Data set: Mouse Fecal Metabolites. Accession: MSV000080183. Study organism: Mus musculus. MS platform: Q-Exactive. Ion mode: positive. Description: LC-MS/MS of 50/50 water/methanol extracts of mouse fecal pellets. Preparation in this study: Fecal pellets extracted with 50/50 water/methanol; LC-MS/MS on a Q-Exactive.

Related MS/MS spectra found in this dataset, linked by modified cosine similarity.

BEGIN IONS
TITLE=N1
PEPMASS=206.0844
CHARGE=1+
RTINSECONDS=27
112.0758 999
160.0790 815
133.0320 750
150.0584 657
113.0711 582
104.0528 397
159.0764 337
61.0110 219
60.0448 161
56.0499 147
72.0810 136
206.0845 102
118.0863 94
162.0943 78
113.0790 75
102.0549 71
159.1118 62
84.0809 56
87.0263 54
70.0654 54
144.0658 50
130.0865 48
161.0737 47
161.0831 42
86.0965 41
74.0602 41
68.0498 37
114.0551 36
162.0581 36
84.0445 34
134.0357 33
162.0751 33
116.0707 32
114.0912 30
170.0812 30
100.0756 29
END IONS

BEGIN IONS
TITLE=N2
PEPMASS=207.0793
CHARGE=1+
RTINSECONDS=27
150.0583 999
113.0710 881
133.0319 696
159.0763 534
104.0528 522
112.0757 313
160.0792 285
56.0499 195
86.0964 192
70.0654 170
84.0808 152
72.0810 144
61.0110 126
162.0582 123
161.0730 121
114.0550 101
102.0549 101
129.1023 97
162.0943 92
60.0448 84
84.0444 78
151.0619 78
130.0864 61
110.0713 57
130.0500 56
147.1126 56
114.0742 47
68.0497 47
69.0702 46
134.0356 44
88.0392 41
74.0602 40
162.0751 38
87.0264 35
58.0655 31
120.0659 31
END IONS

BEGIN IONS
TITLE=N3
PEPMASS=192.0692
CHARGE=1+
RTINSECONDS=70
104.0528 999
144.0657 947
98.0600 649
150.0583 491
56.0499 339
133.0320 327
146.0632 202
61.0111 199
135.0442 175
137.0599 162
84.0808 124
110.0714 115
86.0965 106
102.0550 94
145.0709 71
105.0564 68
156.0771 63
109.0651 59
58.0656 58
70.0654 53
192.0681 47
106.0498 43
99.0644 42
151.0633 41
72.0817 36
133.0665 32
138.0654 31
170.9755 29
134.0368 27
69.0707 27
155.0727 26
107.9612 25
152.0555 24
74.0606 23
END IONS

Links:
N2 vs N1: delta m/z 0.9949, +N -CH
N2 vs N3: delta m/z 15.0100, +HN

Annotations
N2: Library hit: Glycyl-dl-methionine; C7H14N2O3S; [M+H]+; CSCCC(NC(=O)CN)C(=O)O. Class: Carboxylic acids and derivatives.
N1: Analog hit: Glycyl-dl-methionine | CSCCC(NC(=O)CN)C(=O)O | [M+H]+ | delta -0.9952 | +CH -N. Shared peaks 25, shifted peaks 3. Ion C8H16NO3S+, neutral C8H15NO3S. The scaffold is a hypothesis.
N3: Level 2: N-acetyl-dl-methionine | C7H13NO3S | [M+H]+ | CSCCC(NC(C)=O)C(=O)O Could also be CCCC(=O)NC(CS)C(=O)O. Compound class: Organic acids and derivatives > Carboxylic acids and derivatives.
